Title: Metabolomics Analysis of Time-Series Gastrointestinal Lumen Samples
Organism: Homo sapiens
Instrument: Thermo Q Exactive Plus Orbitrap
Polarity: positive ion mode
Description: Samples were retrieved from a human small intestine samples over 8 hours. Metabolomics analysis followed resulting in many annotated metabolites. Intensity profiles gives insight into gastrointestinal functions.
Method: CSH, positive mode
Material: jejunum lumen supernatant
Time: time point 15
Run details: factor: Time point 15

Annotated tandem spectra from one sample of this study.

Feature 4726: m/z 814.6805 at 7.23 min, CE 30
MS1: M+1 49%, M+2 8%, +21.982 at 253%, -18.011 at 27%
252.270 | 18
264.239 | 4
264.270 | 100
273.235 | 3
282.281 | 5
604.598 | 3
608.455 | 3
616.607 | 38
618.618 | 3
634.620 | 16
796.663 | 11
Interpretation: Ion C47H92NO9+, likely [M+H]+ of C47H91NO9; structure open. Class: Sphingolipids. Estimated probability 0.94.
Annotated peaks: 252.270 C17H34N+; 264.270 C18H34N+

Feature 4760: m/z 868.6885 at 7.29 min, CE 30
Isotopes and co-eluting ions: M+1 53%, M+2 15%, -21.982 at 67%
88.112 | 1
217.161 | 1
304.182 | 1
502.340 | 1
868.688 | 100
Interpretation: [M+Na]+ of HexCer 42:0;O4, C48H95NO10. This ion alone may not settle the call. Estimated probability 0.92.
Annotated peaks: 88.112 C5H14N+; 502.340 C26H48NO8+; 868.688 precursor

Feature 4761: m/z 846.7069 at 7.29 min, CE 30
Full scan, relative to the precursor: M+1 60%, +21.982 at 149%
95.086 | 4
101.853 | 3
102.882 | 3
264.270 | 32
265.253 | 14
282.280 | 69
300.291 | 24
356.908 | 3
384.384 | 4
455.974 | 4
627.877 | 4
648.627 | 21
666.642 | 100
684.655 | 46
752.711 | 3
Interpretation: Ion C48H96NO10+, likely [M+H]+ of C48H95NO10; structure open. Estimated probability 0.94.
Annotated peaks: 95.086 C7H11+; 264.270 C18H34N+; 265.253 C18H33O+; 282.280 C18H36NO+; 300.291 C18H38NO2+; 666.642 C42H84NO4+

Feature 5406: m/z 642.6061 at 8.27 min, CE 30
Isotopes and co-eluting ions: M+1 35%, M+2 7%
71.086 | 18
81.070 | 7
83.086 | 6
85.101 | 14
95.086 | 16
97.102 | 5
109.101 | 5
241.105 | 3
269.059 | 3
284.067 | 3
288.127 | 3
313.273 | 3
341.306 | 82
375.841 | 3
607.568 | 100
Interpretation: [M+NH4]+ of DG 18:0_18:0, C39H76O5 (rule-based lipid annotation).
Annotated peaks: 71.086 C5H11+; 81.070 C6H9+; 83.086 C6H11+; 85.101 C6H13+; 95.086 C7H11+; 97.102 C7H13+; 109.101 C8H13+; 341.306 C21H41O3+; 607.568 C39H75O4+ loss of H2O + NH3

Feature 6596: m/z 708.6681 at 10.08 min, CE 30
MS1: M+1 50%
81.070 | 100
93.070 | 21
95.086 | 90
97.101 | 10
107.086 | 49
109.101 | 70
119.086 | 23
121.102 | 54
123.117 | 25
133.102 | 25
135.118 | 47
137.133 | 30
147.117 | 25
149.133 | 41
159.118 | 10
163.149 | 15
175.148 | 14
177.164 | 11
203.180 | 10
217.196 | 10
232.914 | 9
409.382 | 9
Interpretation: Ion C48H86NO2+, likely [M+NH4]+ of C48H82O2; structure open. Estimated probability 0.81.
Annotated peaks: 81.070 C6H9+; 93.070 C7H9+; 95.086 C7H11+; 97.101 C7H13+; 107.086 C8H11+; 109.101 C8H13+; 119.086 C9H11+; 121.102 C9H13+; 123.117 C9H15+; 133.102 C10H13+; 135.118 C10H15+; 137.133 C10H17+; 147.117 C11H15+; 149.133 C11H17+; 159.118 C12H15+; 163.149 C12H19+; 175.148 C13H19+; 177.164 C13H21+; 203.180 C15H23+; 217.196 C16H25+

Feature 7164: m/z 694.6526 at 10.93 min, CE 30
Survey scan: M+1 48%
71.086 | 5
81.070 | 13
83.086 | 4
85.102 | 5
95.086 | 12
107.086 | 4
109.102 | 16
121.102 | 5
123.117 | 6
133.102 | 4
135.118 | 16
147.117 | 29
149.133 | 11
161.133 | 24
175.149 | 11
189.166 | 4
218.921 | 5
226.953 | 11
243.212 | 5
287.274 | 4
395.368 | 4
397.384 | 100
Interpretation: Ion C47H84NO2+, likely [M+NH4]+ of C47H80O2; structure open. Estimated probability 0.96.
Annotated peaks: 71.086 C5H11+; 81.070 C6H9+; 83.086 C6H11+; 85.102 C6H13+; 95.086 C7H11+; 109.102 C8H13+; 121.102 C9H13+; 123.117 C9H15+; 133.102 C10H13+; 135.118 C10H15+; 147.117 C11H15+; 149.133 C11H17+; 161.133 C12H17+; 175.149 C13H19+; 243.212 C18H27+; 287.274 C21H35+; 395.368 C29H47+; 397.384 C29H49+
Chance of each structure for C47H80O2 [M+NH4]+: CCCCCCCCC=CCC=CCCCCC(=O)OC1CCC2(C)C(=CCC3C2CCC2(C)C(C(C)CCC(CC)C(C)C)CCC32)C1 (in silico), p=0.09; CCCCCCCCCC=CC=CCCCCCC(=O)OC1CCC2(C)C(=CCC3C2CCC2(C)C(C(C)CCC(C)C(C)C)CCC32)C1, p=0.04; other, p=0.87

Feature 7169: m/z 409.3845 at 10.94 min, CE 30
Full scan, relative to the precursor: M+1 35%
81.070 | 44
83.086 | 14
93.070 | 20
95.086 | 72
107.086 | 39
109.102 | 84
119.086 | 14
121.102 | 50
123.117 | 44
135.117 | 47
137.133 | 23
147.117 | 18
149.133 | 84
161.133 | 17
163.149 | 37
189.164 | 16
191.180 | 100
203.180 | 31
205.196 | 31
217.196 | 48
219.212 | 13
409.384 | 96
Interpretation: Ion formula C30H49+; adduct and structure open. Estimated probability 1.00.
Annotated peaks: 81.070 C6H9+; 83.086 C6H11+; 93.070 C7H9+; 95.086 C7H11+; 107.086 C8H11+; 109.102 C8H13+; 119.086 C9H11+; 121.102 C9H13+; 123.117 C9H15+; 135.117 C10H15+; 137.133 C10H17+; 147.117 C11H15+; 149.133 C11H17+; 161.133 C12H17+; 163.149 C12H19+; 189.164 C14H21+; 191.180 C14H23+; 203.180 C15H23+; 205.196 C15H25+; 217.196 C16H25+; 219.212 C16H27+; 409.384 precursor

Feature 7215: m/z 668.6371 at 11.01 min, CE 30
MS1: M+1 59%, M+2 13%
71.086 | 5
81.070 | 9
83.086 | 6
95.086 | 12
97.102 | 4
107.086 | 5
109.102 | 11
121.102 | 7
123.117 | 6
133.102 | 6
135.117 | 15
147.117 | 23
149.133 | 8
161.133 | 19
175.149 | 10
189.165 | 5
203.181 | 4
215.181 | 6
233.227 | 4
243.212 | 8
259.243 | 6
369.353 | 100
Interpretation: CE 18:1, C45H78O2, [M+NH4]+; cholesteryl ester by its class-specific fragments. The chain is known only by its carbons and double bonds.
Annotated peaks: 71.086 C5H11+; 81.070 C6H9+; 83.086 C6H11+; 95.086 C7H11+; 97.102 C7H13+; 107.086 C8H11+; 109.102 C8H13+; 121.102 C9H13+; 123.117 C9H15+; 133.102 C10H13+; 135.117 C10H15+; 147.117 C11H15+; 149.133 C11H17+; 161.133 C12H17+; 175.149 C13H19+; 189.165 C14H21+; 203.181 C15H23+; 233.227 C17H29+; 243.212 C18H27+; 259.243 C19H31+; 369.353 C27H45+
